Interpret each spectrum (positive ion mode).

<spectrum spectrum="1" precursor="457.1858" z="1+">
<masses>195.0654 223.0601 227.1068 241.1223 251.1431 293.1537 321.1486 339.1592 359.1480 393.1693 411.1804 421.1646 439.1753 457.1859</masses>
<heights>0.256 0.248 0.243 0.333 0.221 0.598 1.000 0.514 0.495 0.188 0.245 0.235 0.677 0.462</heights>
<annotation>"C10H11O4+" "C11H11O5+" "C15H15O2+" "C16H17O2+" "C18H19O+" "C20H21O2+" "C21H21O3+" "C21H23O4+" "" "C24H25O5+ (loss of CH2O2 + H2O)" "C24H27O6+ (loss of CH2O2)" "C25H25O6+ (loss of 2 H2O)" "C25H27O7+ (loss of H2O)" "C25H29O8+ precursor"</annotation>
</spectrum>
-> Composition C25H29O8+; not identified further. Eluted at 38.2 min.
Possible structures for C25H28O8 [M+H]+ (probability): Brasilianoid I, C=C1C2(C)OC(=O)C3(O)C(C)OC(=O)C13C1(C)CCC3(C=CC(=O)OC3(C)C)C(C)=C1C2=O (0.11); Dehydroaustinol, C=C1C2(C=CC(=O)OC2(C)C)CCC2(C)C13OC14C(=O)OC(C)(C(=C)C12C(=O)OC4C)C3O (0.08); not listed (0.81)

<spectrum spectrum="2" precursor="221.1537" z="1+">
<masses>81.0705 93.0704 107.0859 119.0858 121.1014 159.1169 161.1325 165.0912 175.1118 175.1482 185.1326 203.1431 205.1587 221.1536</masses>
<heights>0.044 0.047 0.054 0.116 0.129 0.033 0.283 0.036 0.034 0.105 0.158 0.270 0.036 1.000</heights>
<annotation>"C6H9+" "C7H9+" "C8H11+" "C9H11+" "C9H13+" "C12H15+ (loss of C2H6O2)" "C12H17+ (loss of C2H4O2)" "C10H13O2+ (loss of C4H8)" "C12H15O+ (loss of C2H6O)" "C13H19+ (loss of CH2O2)" "C14H17+ (loss of 2 H2O)" "C14H19O+ (loss of H2O)" "" "C14H21O2+ precursor"</annotation>
</spectrum>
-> Composition C14H21O2+; not identified further. Eluted at 39.6 min.

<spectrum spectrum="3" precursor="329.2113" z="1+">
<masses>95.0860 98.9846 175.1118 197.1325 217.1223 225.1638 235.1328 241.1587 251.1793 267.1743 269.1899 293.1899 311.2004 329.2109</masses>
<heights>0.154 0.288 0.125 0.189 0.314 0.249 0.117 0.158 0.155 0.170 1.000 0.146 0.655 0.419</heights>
<annotation>"C7H11+" "" "C12H15O+" "C15H17+" "C14H17O2+" "C17H21+" "C14H19O3+ (loss of C7H10)" "C17H21O+ (loss of C4H8O2)" "C19H23+ (loss of C2H6O3)" "C19H23O+ (loss of C2H6O2)" "C19H25O+ (loss of C2H4O2)" "C21H25O+ (loss of 2 H2O)" "C21H27O2+ (loss of H2O)" "C21H29O3+ precursor"</annotation>
</spectrum>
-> Composition C21H29O3+; not identified further. Eluted at 37.8 min.

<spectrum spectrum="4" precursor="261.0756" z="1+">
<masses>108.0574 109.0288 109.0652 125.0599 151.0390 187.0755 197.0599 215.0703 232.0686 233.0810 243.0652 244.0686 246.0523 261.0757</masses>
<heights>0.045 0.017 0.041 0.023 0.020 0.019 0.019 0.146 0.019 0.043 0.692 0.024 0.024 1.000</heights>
<annotation>"" "" "" "" "" "C12H11O2+ (loss of C2H2O3)" "C13H9O2+ (loss of CH2O2 + H2O)" "C13H11O3+ (loss of CH2O2)" "" "C13H13O4+ (loss of CO)" "C14H11O4+ (loss of H2O)" "" "" "C14H13O5+ precursor"</annotation>
</spectrum>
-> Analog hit: (R)Semivioxanthin | COc1cc(O)c2c(O)c3c(cc2c1)CC(C)OC3=O | [M+H]+ | delta -14.0157 | -CH2. Ion C14H13O5+, neutral C14H12O5. Most simply one CH2 fewer (demethylated form or lower homolog), position undetermined. The scaffold is a hypothesis. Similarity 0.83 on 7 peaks. Eluted at 38.4 min.

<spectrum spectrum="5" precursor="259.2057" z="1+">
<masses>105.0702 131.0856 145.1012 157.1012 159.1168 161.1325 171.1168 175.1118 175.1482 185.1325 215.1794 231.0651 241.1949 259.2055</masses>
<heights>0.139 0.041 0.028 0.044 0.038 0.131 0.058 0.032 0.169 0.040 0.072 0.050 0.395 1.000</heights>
<annotation>"C8H9+" "C10H11+" "C11H13+" "C12H13+" "C12H15+" "C12H17+ (loss of C6H10O)" "C13H15+ (loss of C5H12O)" "C12H15O+ (loss of C6H12)" "C13H19+ (loss of C5H8O)" "C14H17+ (loss of C4H10O)" "C16H23+ (loss of C2H4O)" "" "C18H25+ (loss of H2O)" "C18H27O+ precursor"</annotation>
</spectrum>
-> Composition C18H27O+; not identified further. Eluted at 39.9 min.

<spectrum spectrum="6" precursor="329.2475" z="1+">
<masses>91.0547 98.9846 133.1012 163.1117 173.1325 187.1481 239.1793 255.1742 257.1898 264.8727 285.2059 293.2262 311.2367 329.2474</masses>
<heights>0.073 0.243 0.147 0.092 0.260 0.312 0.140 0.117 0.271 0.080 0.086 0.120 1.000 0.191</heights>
<annotation>"C7H7+" "" "C10H13+" "C11H15O+" "C13H17+" "C14H19+" "C18H23+ (loss of C4H10O2)" "C18H23O+ (loss of C4H10O)" "C18H25O+ (loss of C4H8O)" "" "" "C22H29+ (loss of 2 H2O)" "C22H31O+ (loss of H2O)" "C22H33O2+ precursor"</annotation>
</spectrum>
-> Composition C22H33O2+; not identified further. Eluted at 40.4 min.

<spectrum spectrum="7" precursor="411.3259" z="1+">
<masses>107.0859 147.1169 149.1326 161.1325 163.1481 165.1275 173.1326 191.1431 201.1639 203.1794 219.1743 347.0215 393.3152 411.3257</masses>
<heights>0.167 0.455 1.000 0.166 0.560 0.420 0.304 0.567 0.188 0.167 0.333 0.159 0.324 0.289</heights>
<annotation>"C8H11+" "C11H15+" "C11H17+" "C12H17+" "C12H19+" "C11H17O+" "C13H17+" "C13H19O+" "C15H21+" "C15H23+" "C15H23O+" "" "C28H41O+ (loss of H2O)" "C28H43O2+ precursor"</annotation>
</spectrum>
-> Composition C28H43O2+; not identified further. Eluted at 40.3 min.

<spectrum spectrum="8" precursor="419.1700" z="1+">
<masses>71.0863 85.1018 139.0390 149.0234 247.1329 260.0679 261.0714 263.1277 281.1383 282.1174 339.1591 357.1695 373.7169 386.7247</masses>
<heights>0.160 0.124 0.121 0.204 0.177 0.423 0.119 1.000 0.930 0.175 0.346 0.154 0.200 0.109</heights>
<annotation>"C5H11+" "C6H13+" "C7H7O3+" "C8H5O3+" "C15H19O3+" "C14H12O5+•" "" "C15H19O4+" "C15H21O5+" "" "C21H23O4+ (loss of CH4O4)" "C21H25O5+ (loss of CH2O3)" "" ""</annotation>
</spectrum>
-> Composition C22H27O8+; not identified further. Eluted at 38.8 min.

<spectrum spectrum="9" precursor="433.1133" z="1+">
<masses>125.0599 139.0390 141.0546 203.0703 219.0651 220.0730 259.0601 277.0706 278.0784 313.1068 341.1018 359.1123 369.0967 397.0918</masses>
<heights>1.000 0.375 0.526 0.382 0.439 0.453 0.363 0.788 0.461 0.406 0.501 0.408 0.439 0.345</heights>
<annotation>"C7H9O2+" "C7H7O3+" "C7H9O3+" "C12H11O3+" "C12H11O4+" "C12H12O4+•" "C14H11O5+" "C14H13O6+" "C14H14O6+•" "C18H17O5+" "C19H17O6+ (loss of C2H4O4)" "C19H19O7+ (loss of C2H2O3)" "C20H17O7+ (loss of CH2O2 + H2O)" "C21H17O8+ (loss of 2 H2O)"</annotation>
</spectrum>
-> Composition C21H21O10+; not identified further. Eluted at 39.0 min.

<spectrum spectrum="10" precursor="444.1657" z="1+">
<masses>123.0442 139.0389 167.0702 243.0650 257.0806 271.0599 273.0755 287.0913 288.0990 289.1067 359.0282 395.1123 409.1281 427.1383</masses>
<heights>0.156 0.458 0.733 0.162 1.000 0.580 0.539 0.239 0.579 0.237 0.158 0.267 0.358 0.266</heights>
<annotation>"C7H7O2+" "C7H7O3+" "C9H11O3+" "C14H11O4+" "C15H13O4+" "C15H11O5+" "C15H13O5+" "C16H15O5+" "C16H16O5+•" "C16H17O5+" "" "C22H19O7+ (loss of CH7NO)" "C23H21O7+ (loss of H2O + NH3)" "C23H23O8+ (loss of NH3)"</annotation>
</spectrum>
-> Composition C23H26NO8+; not identified further. Eluted at 39.2 min.

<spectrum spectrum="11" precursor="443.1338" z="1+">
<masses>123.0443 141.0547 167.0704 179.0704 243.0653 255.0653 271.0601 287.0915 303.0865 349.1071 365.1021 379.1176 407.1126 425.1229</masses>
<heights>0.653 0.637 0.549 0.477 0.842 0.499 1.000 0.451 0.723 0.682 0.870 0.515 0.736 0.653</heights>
<annotation>"C7H7O2+" "C7H9O3+" "C9H11O3+" "C10H11O3+" "C14H11O4+" "C15H11O4+" "C15H11O5+" "C16H15O5+" "C16H15O6+" "C21H17O5+ (loss of C2H6O4)" "C21H17O6+ (loss of C2H6O3)" "C22H19O6+ (loss of CH2O2 + H2O)" "C23H19O7+ (loss of 2 H2O)" "C23H21O8+ (loss of H2O)"</annotation>
</spectrum>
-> Composition C23H23O9+; not identified further. Eluted at 38.1 min.

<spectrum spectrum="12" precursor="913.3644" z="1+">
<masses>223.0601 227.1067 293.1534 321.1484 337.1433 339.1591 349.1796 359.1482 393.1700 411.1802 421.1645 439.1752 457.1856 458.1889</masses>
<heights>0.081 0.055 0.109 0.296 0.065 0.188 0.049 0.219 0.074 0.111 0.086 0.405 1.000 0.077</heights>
<annotation>"C11H11O5+" "C15H15O2+" "C20H21O2+" "C21H21O3+" "C21H21O4+" "C21H23O4+" "C23H25O3+" "C20H23O6+" "C24H25O5+" "C24H27O6+" "C25H25O6+" "C25H27O7+" "C25H29O8+" ""</annotation>
</spectrum>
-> Composition C50H57O16+; not identified further. Eluted at 38.2 min.

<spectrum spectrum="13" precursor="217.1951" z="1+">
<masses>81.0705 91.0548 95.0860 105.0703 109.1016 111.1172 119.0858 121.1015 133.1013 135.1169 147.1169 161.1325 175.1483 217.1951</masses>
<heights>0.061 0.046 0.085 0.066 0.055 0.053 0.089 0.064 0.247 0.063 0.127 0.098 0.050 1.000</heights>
<annotation>"C6H9+" "C7H7+" "C7H11+" "C8H9+" "C8H13+" "C8H15+" "C9H11+ (loss of C7H14)" "C9H13+ (loss of C7H12)" "C10H13+ (loss of C6H12)" "C10H15+ (loss of C6H10)" "C11H15+ (loss of C5H10)" "C12H17+ (loss of C4H8)" "C13H19+ (loss of C3H6)" "C16H25+ precursor"</annotation>
</spectrum>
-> Composition C16H25+; not identified further. Eluted at 39.6 min.

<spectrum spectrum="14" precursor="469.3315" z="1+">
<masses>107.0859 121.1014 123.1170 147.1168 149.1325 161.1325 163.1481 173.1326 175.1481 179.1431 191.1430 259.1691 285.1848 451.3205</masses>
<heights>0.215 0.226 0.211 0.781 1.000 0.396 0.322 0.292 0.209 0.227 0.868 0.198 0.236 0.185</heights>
<annotation>"C8H11+" "C9H13+" "C9H15+" "C11H15+" "C11H17+" "C12H17+" "C12H19+" "C13H17+" "C13H19+" "C12H19O+" "C13H19O+" "C17H23O2+" "C19H25O2+" "C30H43O3+ (loss of H2O)"</annotation>
</spectrum>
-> Composition C30H45O4+; not identified further. Eluted at 40.0 min.

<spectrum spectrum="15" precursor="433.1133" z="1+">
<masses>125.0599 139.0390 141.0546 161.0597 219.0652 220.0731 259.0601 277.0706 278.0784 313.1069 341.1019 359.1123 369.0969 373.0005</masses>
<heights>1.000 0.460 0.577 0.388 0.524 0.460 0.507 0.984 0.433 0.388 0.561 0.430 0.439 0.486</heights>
<annotation>"C7H9O2+" "C7H7O3+" "C7H9O3+" "C10H9O2+" "C12H11O4+" "C12H12O4+•" "C14H11O5+" "C14H13O6+" "C14H14O6+•" "C18H17O5+" "C19H17O6+ (loss of C2H4O4)" "C19H19O7+ (loss of C2H2O3)" "C20H17O7+ (loss of CH2O2 + H2O)" ""</annotation>
</spectrum>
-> Composition C21H21O10+; not identified further. Eluted at 38.5 min.

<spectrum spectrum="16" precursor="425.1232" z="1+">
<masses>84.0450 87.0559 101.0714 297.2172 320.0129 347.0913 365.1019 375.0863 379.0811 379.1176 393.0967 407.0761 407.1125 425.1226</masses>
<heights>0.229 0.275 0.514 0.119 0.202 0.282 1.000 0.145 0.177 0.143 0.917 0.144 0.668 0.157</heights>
<annotation>"" "" "" "" "" "C21H15O5+ (loss of C2H6O3)" "C21H17O6+ (loss of C2H4O2)" "C22H15O6+ (loss of CH6O2)" "C21H15O7+ (loss of C2H6O)" "C22H19O6+ (loss of CH2O2)" "C22H17O7+ (loss of CH4O)" "" "C23H19O7+ (loss of H2O)" "C23H21O8+ precursor"</annotation>
</spectrum>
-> Composition C23H21O8+; not identified further. Eluted at 40.4 min.

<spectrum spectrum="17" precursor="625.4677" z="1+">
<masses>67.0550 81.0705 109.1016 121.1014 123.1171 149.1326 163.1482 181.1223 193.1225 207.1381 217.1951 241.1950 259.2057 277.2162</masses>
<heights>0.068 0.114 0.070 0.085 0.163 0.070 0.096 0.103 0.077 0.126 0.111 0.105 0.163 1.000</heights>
<annotation>"C5H7+" "C6H9+" "C8H13+" "C9H13+" "C9H15+" "C11H17+" "C12H19+" "C11H17O2+" "C12H17O2+" "C13H19O2+" "C16H25+" "C18H25+" "C18H27O+" "C18H29O2+"</annotation>
</spectrum>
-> Composition C36H65O8+; not identified further. Eluted at 39.8 min.

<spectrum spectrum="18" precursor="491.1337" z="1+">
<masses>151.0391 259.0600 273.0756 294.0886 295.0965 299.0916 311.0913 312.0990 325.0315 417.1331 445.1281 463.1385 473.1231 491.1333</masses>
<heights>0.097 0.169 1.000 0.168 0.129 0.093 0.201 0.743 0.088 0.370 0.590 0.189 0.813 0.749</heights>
<annotation>"C8H7O3+" "C14H11O5+" "C15H13O5+" "C18H14O4+•" "C18H15O4+" "C17H15O5+" "C18H15O5+" "C18H16O5+•" "" "C25H21O6+ (loss of C2H2O3)" "C26H21O7+ (loss of CH2O2)" "C26H23O8+ (loss of CO)" "C27H21O8+ (loss of H2O)" "C27H23O9+ precursor"</annotation>
</spectrum>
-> Likely formula C27H22O9 ([M+H]+, ion C27H23O9+). Eluted at 38.3 min.

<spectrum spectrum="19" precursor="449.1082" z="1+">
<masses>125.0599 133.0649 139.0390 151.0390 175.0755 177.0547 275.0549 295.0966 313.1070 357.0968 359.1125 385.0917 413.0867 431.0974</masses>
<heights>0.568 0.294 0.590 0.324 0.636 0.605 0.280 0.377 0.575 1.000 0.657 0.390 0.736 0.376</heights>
<annotation>"C7H9O2+" "C9H9O+" "C7H7O3+" "C8H7O3+" "C11H11O2+" "C10H9O3+" "C14H11O6+" "C18H15O4+" "C18H17O5+" "C19H17O7+ (loss of C2H4O4)" "C19H19O7+ (loss of C2H2O4)" "C20H17O8+ (loss of CH2O2 + H2O)" "C21H17O9+ (loss of 2 H2O)" "C21H19O10+ (loss of H2O)"</annotation>
</spectrum>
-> Composition C21H21O11+; not identified further. Eluted at 38.1 min.

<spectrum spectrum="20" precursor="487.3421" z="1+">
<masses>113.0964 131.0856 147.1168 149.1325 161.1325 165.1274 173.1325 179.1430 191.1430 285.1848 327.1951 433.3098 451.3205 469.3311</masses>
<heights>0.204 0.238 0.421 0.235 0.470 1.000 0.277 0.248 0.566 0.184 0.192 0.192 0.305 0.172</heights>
<annotation>"C7H13O+" "C10H11+" "C11H15+" "C11H17+" "C12H17+" "C11H17O+" "C13H17+" "C12H19O+" "C13H19O+" "C19H25O2+" "C21H27O3+" "C30H41O2+ (loss of 3 H2O)" "C30H43O3+ (loss of 2 H2O)" "C30H45O4+ (loss of H2O)"</annotation>
</spectrum>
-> Composition C30H47O5+; not identified further. Eluted at 40.0 min.

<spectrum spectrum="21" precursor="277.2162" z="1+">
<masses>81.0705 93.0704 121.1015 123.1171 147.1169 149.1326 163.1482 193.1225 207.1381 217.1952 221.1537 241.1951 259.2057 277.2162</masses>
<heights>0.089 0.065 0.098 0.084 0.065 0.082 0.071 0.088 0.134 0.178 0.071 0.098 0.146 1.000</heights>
<annotation>"C6H9+" "C7H9+" "C9H13+" "C9H15+" "C11H15+" "C11H17+" "C12H19+" "C12H17O2+ (loss of C6H12)" "C13H19O2+ (loss of C5H10)" "C16H25+ (loss of C2H4O2)" "C14H21O2+ (loss of C4H8)" "C18H25+ (loss of 2 H2O)" "C18H27O+ (loss of H2O)" "C18H29O2+ precursor"</annotation>
</spectrum>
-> Composition C18H29O2+; not identified further. Eluted at 39.8 min.

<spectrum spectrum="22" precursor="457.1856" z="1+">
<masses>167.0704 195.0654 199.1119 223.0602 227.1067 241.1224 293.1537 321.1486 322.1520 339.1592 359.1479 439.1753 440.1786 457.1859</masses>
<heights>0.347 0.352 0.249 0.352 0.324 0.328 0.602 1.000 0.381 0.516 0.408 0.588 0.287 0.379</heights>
<annotation>"C9H11O3+" "C10H11O4+" "C14H15O+" "C11H11O5+" "C15H15O2+" "C16H17O2+" "C20H21O2+" "C21H21O3+" "" "C21H23O4+" "" "C25H27O7+ (loss of H2O)" "" "C25H29O8+ precursor"</annotation>
</spectrum>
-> Composition C25H29O8+; not identified further. Eluted at 38.7 min.
Possible structures for C25H28O8 [M+H]+ (probability): Brasilianoid I, C=C1C2(C)OC(=O)C3(O)C(C)OC(=O)C13C1(C)CCC3(C=CC(=O)OC3(C)C)C(C)=C1C2=O (0.11); Dehydroaustinol, C=C1C2(C=CC(=O)OC2(C)C)CCC2(C)C13OC14C(=O)OC(C)(C(=C)C12C(=O)OC4C)C3O (0.08); not listed (0.81)

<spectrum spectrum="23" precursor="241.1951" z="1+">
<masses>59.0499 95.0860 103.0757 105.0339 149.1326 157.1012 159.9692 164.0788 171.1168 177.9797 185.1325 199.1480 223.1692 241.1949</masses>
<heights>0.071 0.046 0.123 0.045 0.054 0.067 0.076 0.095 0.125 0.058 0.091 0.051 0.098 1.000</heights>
<annotation>"" "C7H11+" "" "" "C11H17+ (loss of C7H8)" "C12H13+ (loss of C6H12)" "" "" "C13H15+ (loss of C5H10)" "" "C14H17+ (loss of C4H8)" "C15H19+ (loss of C3H6)" "" "C18H25+ precursor"</annotation>
</spectrum>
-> Composition C18H25+; not identified further. Eluted at 40.3 min.

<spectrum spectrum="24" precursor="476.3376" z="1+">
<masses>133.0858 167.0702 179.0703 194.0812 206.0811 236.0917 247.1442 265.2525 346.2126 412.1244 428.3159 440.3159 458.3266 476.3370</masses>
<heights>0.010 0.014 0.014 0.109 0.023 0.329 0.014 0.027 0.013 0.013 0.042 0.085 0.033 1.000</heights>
<annotation>"" "C9H11O3+" "C10H11O3+" "C10H12NO3+" "C11H12NO3+" "C12H14NO4+" "" "C18H33O+" "" "" "C27H42NO3+ (loss of CH4O2)" "C28H42NO3+ (loss of 2 H2O)" "C28H44NO4+ (loss of H2O)" "C28H46NO5+ precursor"</annotation>
</spectrum>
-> Tentative composition C28H46NO5+. Eluted at 40.3 min.

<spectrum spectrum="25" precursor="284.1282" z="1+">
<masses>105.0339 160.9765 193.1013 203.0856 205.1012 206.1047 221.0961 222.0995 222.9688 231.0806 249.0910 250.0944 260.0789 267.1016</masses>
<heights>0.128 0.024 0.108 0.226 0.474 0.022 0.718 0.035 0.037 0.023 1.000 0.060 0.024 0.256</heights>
<annotation>"C7H5O+" "" "C15H13+ (loss of C2H5NO3)" "C16H11+ (loss of CH7NO3)" "C16H13+ (loss of CH5NO3)" "" "C16H13O+ (loss of CH5NO2)" "" "" "" "C17H13O2+ (loss of H2O + NH3)" "" "" "C17H15O3+ (loss of NH3)"</annotation>
</spectrum>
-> Composition C17H18NO3+; not identified further. Eluted at 40.4 min.

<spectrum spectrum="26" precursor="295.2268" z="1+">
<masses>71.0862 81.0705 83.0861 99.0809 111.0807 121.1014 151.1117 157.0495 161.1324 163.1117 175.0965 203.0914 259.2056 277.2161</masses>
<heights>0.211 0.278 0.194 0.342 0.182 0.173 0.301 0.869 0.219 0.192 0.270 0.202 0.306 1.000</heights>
<annotation>"C5H11+" "C6H9+" "C6H11+" "C6H11O+" "C7H11O+" "C9H13+" "C10H15O+" "" "C12H17+" "C11H15O+" "" "" "C18H27O+ (loss of 2 H2O)" "C18H29O2+ (loss of H2O)"</annotation>
</spectrum>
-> Composition C18H31O3+; not identified further. Eluted at 38.3 min.

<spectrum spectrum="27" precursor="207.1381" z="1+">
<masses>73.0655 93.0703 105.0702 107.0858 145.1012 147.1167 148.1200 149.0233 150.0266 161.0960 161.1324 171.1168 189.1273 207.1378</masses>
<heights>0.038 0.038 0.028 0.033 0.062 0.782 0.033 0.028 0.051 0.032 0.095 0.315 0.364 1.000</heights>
<annotation>"C4H9O+" "C7H9+" "" "C8H11+" "C11H13+ (loss of C2H6O2)" "C11H15+ (loss of C2H4O2)" "" "" "" "C11H13O+ (loss of C2H6O)" "C12H17+ (loss of CH2O2)" "C13H15+ (loss of 2 H2O)" "C13H17O+ (loss of H2O)" "C13H19O2+ precursor"</annotation>
</spectrum>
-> Composition C13H19O2+; not identified further. Eluted at 39.6 min.

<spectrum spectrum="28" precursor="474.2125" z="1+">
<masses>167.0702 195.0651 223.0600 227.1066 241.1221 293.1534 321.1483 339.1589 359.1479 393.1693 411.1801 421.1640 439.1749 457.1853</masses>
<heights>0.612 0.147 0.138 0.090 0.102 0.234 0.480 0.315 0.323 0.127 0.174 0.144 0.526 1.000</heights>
<annotation>"C9H11O3+" "C10H11O4+" "C11H11O5+" "C15H15O2+" "C16H17O2+" "C20H21O2+" "C21H21O3+" "C21H23O4+" "" "C24H25O5+ (loss of CH7NO3)" "C24H27O6+ (loss of CH5NO2)" "C25H25O6+ (loss of 2 H2O + NH3)" "C25H27O7+ (loss of H2O + NH3)" "C25H29O8+ (loss of NH3)"</annotation>
</spectrum>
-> Likely formula C25H28O8 ([M+NH4]+, ion C25H32NO8+). Eluted at 38.2 min.
Possible structures for C25H28O8 [M+NH4]+ (probability): Dehydroaustinol, C=C1C2(C=CC(=O)OC2(C)C)CCC2(C)C13OC14C(=O)OC(C)(C(=C)C12C(=O)OC4C)C3O (0.18); Brasilianoid I, C=C1C2(C)OC(=O)C3(O)C(C)OC(=O)C13C1(C)CCC3(C=CC(=O)OC3(C)C)C(C)=C1C2=O (0.06); C=C1C2(C)CC3C4(C)OC(C5OC56C4=CC(=O)OC6(C)C)C3(C)C13C(=O)OC(C)C3(O)C2=O (0.03); not listed (0.73)

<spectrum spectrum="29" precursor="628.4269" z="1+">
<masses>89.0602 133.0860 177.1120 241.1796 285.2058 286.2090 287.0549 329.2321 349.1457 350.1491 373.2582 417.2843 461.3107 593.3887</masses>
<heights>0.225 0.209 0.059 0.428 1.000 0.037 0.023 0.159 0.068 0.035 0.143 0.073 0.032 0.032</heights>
<annotation>"C4H9O2+" "C6H13O3+" "C8H17O4+" "C14H25O3+" "C16H29O4+" "" "" "C18H33O5+" "" "" "" "" "" ""</annotation>
</spectrum>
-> Likely formula C30H58O12 ([M+NH4]+, ion C30H62NO12+). Eluted at 40.1 min.
Possible structures for C30H58O12 [M+NH4]+ (probability): O=C(O)CCCCCCCCCCCCC(=O)OCCOCCOCCOCCOCCOCCOCCOCCO (in silico) (0.16); not listed (0.84)

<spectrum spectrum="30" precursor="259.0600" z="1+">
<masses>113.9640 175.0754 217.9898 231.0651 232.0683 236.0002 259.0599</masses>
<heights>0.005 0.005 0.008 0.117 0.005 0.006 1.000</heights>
<annotation>"" "C11H11O2+ (loss of C3O3)" "" "C13H11O4+ (loss of CO)" "" "" "C14H11O5+ precursor"</annotation>
</spectrum>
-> Composition C14H11O5+; not identified further. Eluted at 39.2 min.

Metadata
Organism or sample type: Aspergillus nidulans
Instrument: Q Exactive
Preparation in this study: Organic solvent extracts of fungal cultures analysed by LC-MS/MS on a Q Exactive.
Extract: organic solvent extract
Genotype: rpdA knockdown
Strain: FGSC A4
Title: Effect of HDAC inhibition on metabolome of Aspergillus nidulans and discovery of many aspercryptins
